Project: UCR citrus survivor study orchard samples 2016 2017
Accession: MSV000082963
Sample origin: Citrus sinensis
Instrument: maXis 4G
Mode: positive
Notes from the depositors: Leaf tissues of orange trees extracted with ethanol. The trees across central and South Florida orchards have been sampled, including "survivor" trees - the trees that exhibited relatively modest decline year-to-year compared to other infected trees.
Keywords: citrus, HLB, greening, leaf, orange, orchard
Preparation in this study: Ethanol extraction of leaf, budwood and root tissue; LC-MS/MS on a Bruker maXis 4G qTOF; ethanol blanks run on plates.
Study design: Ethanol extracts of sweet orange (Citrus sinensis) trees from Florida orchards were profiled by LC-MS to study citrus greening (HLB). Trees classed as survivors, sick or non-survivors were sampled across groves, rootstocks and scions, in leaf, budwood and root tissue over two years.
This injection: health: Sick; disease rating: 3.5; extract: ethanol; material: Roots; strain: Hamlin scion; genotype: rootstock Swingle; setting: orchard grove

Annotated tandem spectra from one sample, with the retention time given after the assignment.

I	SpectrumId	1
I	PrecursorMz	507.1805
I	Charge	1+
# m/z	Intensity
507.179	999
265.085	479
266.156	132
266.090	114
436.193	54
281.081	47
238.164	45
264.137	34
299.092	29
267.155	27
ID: The ion is C30H28NaO6+. This ion alone may not settle the call. Elutes at 7.72 min.

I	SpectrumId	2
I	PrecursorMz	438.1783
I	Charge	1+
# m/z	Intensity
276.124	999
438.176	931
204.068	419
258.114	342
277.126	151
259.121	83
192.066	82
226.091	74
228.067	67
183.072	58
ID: C21H28NO9+; most likely C21H27NO9 as [M+H]+. No structure assigned. Elutes at 2.01 min.
Fragment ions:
- 192.066: C10H10NO3+
- 204.068: C11H10NO3+
- 228.067: C13H10NO3+
- 258.114: C15H16NO3+
- 276.124: C15H18NO4+
- 438.176: C21H28NO9+ (precursor)

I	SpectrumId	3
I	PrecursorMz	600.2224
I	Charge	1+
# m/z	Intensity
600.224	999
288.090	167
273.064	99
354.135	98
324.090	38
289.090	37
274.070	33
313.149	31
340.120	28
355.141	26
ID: C34H34NO9+; most likely C34H33NO9 as [M+H]+. No structure assigned. Elutes at 7.89 min.
Ranked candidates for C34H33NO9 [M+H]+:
- C=CC(C)(C)c1c2c(c(O)c3ccc(=O)oc13)C(c1c(OC)cc(O)c3c(=O)c4ccc(O)c(OC)c4[nH]c13)CC(C)(C)O2 (in silico), p=0.14
- something else, p=0.86
Fragment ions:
- 273.064: C11H13O8+
- 288.090: C15H14NO5+
- 324.090: C18H14NO5+
- 340.120: C19H18NO5+
- 354.135: C20H20NO5+
- 600.224: C34H34NO9+ (precursor)

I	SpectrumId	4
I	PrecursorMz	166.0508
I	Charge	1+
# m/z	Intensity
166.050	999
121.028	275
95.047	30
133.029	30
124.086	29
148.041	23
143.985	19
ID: The ion is C8H8NO3+. Elutes at 5.46 min.
Fragment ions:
- 121.028: C7H5O2+ (CH3NO lost)
- 148.041: C8H6NO2+ (H2O lost)
- 166.050: C8H8NO3+ (precursor)

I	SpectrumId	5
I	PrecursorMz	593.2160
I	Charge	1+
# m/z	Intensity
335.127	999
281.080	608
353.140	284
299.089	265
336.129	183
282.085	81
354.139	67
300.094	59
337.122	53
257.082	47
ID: C34H34NaO8+; most likely C34H34O8 as [M+Na]+. No structure assigned. Elutes at 7.03 min.
Fragment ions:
- 281.080: C15H14NaO4+

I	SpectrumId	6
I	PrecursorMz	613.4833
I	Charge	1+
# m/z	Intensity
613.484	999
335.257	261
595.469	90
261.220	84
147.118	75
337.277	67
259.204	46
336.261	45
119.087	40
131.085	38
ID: C39H65O5+; most likely C39H64O5 as [M+H]+. No structure assigned. Elutes at 12.08 min.
Fragment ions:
- 119.087: C9H11+
- 131.085: C10H11+
- 147.118: C11H15+
- 335.257: C21H35O3+
- 337.277: C21H37O3+
- 613.484: C39H65O5+ (precursor)

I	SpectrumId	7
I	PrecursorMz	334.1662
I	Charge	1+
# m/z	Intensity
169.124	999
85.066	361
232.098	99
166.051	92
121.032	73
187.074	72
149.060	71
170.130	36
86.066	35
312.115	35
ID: The ion is C18H24NO5+. Elutes at 6.47 min.
Fragment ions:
- 85.066: C5H9O+
- 149.060: C9H9O2+
- 166.051: C8H8NO3+
- 169.124: C10H17O2+
- 232.098: C13H14NO3+

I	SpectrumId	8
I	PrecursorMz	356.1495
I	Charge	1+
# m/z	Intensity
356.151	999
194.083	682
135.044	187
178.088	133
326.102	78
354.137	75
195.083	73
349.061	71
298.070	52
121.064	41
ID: The ion is C18H23NNaO5+. This ion alone may not settle the call. Elutes at 6.49 min.
Fragment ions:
- 135.044: C8H7O2+
- 178.088: C10H12NO2+
- 194.083: C10H12NO3+
- 195.083: C14H11O+
- 298.070: C14H13NNaO5+ (C4H10 lost)
- 326.102: C16H17NNaO5+ (C2H6 lost)
- 356.151: C18H23NNaO5+ (precursor)

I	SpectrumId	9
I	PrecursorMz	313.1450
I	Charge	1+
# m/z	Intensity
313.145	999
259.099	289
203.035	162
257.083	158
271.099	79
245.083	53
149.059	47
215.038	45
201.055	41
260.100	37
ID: The ion is C19H21O4+. Elutes at 6.85 min.
Fragment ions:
- 149.059: C9H9O2+
- 201.055: C12H9O3+
- 203.035: C11H7O4+
- 245.083: C14H13O4+ (C5H8 lost)
- 257.083: C15H13O4+ (C4H8 lost)
- 259.099: C15H15O4+ (C4H6 lost)
- 271.099: C16H15O4+ (C3H6 lost)
- 313.145: C19H21O4+ (precursor)

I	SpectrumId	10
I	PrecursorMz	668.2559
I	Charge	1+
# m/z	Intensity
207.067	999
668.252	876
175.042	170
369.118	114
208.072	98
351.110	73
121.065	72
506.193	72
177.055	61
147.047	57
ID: C31H42NO15+; most likely C31H41NO15 as [M+H]+. No structure assigned. Elutes at 1.71 min.
Fragment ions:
- 121.065: C8H9O+
- 177.055: C10H9O3+
- 207.067: C11H11O4+
- 351.110: C17H19O8+
- 369.118: C17H21O9+
- 506.193: C21H32NO13+
- 668.252: C31H42NO15+ (precursor)

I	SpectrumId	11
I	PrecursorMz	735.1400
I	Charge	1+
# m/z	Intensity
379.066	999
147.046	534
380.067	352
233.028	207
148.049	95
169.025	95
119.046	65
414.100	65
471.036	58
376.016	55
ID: The ion is C30H32NaO20+. Elutes at 1.39 min.
Fragment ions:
- 119.046: C6H8NaO+
- 147.046: C9H7O2+
- 233.028: C6H10NaO8+
- 471.036: C16H16NaO15+

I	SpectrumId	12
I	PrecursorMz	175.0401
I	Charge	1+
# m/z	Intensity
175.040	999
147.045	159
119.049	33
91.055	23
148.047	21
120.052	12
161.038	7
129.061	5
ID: The ion is C10H7O3+. Elutes at 5.47 min.
Fragment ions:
- 91.055: C7H7+ (C3O3 lost)
- 119.049: C8H7O+ (C2O2 lost)
- 147.045: C9H7O2+ (CO lost)
- 175.040: C10H7O3+ (precursor)

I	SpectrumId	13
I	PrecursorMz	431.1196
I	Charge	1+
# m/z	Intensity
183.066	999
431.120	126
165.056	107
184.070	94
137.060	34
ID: C18H23O12+; most likely C18H22O12 as [M+H]+. No structure assigned. Elutes at 2.86 min.
Fragment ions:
- 165.056: C9H9O3+
- 183.066: C9H11O4+
- 431.120: C18H23O12+ (precursor)

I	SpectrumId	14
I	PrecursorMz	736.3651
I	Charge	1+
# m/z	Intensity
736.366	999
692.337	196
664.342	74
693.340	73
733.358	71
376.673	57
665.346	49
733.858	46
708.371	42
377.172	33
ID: C35H51N7NaO9+; most likely C35H51N7O9 as [M+Na]+. No structure assigned. Likely class: Carboxylic acids and derivatives. Elutes at 3.57 min.
Fragment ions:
- 692.337: C33H47N7NaO8+ (C2H4O lost)
- 708.371: C34H51N7NaO8+ (CO lost)
- 736.366: C35H51N7NaO9+ (precursor)

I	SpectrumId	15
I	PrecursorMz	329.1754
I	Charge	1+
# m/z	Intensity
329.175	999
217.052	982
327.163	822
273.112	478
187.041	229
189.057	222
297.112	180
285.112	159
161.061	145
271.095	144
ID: C20H25O4+; most likely C20H24O4 as [M+H]+. No structure assigned. Elutes at 7.59 min.
Fragment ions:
- 161.061: C10H9O2+
- 187.041: C11H7O3+
- 189.057: C11H9O3+
- 217.052: C12H9O4+
- 273.112: C16H17O4+ (C4H8 lost)
- 285.112: C17H17O4+ (C3H8 lost)
- 329.175: C20H25O4+ (precursor)

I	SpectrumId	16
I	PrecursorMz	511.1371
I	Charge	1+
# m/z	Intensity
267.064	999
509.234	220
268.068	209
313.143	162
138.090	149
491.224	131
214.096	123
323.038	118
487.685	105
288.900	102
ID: The ion is C28H24NaO8+. This ion alone may not settle the call. Elutes at 3.86 min.

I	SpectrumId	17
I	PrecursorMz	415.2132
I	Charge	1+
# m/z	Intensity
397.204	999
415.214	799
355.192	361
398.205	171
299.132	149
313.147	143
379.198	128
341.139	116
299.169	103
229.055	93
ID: C24H31O6+; most likely C24H30O6 as [M+H]+. No structure assigned. Elutes at 7.46 min.
Fragment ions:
- 299.132: C18H19O4+
- 313.147: C19H21O4+
- 341.139: C20H21O5+ (C4H10O lost)
- 355.192: C22H27O4+ (C2H4O2 lost)
- 397.204: C24H29O5+ (H2O lost)
- 415.214: C24H31O6+ (precursor)

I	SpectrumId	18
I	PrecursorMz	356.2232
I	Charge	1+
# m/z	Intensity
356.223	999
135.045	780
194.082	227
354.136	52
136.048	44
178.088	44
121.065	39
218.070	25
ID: The ion is C22H30NO3+. Elutes at 6.94 min.
Fragment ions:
- 121.065: C8H9O+
- 135.045: C8H7O2+
- 178.088: C10H12NO2+
- 194.082: C10H12NO3+
- 356.223: C22H30NO3+ (precursor)

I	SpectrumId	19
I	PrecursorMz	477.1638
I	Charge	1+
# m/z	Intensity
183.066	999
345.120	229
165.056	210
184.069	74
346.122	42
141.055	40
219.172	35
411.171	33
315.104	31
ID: C20H29O13+; most likely C20H28O13 as [M+H]+. No structure assigned. Likely class: Organooxygen compounds. Elutes at 2.23 min.
Fragment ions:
- 141.055: C7H9O3+
- 165.056: C9H9O3+
- 183.066: C9H11O4+
- 345.120: C15H21O9+

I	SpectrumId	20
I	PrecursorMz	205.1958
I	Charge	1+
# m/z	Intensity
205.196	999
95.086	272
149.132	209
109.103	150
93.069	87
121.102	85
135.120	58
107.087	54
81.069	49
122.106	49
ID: The ion is C15H25+. Elutes at 7.40 min.
Ranked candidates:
- Cedrene, CC1=CCC23CC1C(C)(C)C2CCC3C as [M+H]+, p=0.07
- Caryophyllene, C=C1CCC=C(C)CCC2C1CC2(C)C as [M+H]+, p=0.05
- Cedrol, CC1CCC2C(C)(C)C3CC12CCC3(C)O as [M+H-H2O]+, p=0.04
- something else, p=0.84
Fragment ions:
- 81.069: C6H9+
- 93.069: C7H9+
- 95.086: C7H11+
- 107.087: C8H11+ (C7H14 lost)
- 121.102: C9H13+ (C6H12 lost)
- 149.132: C11H17+ (C4H8 lost)
- 205.196: C15H25+ (precursor)

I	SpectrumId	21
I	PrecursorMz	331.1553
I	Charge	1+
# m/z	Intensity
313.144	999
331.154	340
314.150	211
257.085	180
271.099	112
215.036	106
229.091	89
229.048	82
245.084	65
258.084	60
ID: C19H23O5+; most likely C19H22O5 as [M+H]+. No structure assigned. Elutes at 6.23 min.
Fragment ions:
- 215.036: C12H7O4+
- 245.084: C14H13O4+ (C5H10O lost)
- 271.099: C16H15O4+ (C3H8O lost)
- 313.144: C19H21O4+ (H2O lost)
- 331.154: C19H23O5+ (precursor)

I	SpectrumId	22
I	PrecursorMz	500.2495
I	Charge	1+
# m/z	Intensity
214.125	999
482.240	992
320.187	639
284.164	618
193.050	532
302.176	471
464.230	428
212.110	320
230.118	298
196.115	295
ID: C24H38NO10+; most likely C24H37NO10 as [M+H]+. No structure assigned. Elutes at 1.86 min.
Fragment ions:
- 193.050: C10H9O4+
- 196.115: C14H14N+
- 212.110: C14H14NO+
- 214.125: C14H16NO+
- 230.118: C14H16NO2+
- 302.176: C18H24NO3+
- 320.187: C18H26NO4+
- 464.230: C24H34NO8+ (2 H2O lost)
- 482.240: C24H36NO9+ (H2O lost)

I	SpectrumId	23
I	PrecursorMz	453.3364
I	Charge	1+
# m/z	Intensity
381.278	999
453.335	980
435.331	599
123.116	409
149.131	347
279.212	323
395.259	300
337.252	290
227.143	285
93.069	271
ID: The ion is C30H45O3+. Elutes at 8.70 min.
Ranked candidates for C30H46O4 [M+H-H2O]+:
- CC1(C)OC1C1CC(C2CCC3(C)C4=CCC5C(C)(C)C(=O)CCC5(C)C4CCC23C)C(O)O1, p=0.06
- 16,23-Oxidoalisol B, CC1CC(C2OC2(C)C)OC2CC3(C)C(=C12)CC(O)C1C2(C)CCC(=O)C(C)(C)C2CCC13C, p=0.04
- something else, p=0.90
Fragment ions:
- 93.069: C7H9+
- 123.116: C9H15+
- 227.143: C16H19O+
- 279.212: C21H27+
- 337.252: C24H33O+
- 381.278: C26H37O2+ (C4H8O lost)
- 395.259: C26H35O3+ (C4H10 lost)
- 435.331: C30H43O2+ (H2O lost)
- 453.335: C30H45O3+ (precursor)

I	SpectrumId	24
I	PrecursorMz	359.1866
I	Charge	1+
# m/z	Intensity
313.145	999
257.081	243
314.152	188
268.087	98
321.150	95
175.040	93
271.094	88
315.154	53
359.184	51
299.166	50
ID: C21H27O5+; most likely C21H26O5 as [M+H]+. No structure assigned. Likely class: Coumarins and derivatives. Elutes at 8.08 min.
Fragment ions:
- 175.040: C10H7O3+
- 257.081: C15H13O4+
- 299.166: C19H23O3+ (C2H4O2 lost)
- 313.145: C19H21O4+ (C2H6O lost)
- 359.184: C21H27O5+ (precursor)

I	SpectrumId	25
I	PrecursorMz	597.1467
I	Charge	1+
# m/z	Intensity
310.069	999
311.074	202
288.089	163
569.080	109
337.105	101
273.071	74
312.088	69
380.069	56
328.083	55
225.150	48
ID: The ion is C30H26N2NaO10+. Elutes at 4.19 min.
Fragment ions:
- 288.089: C15H14NO5+
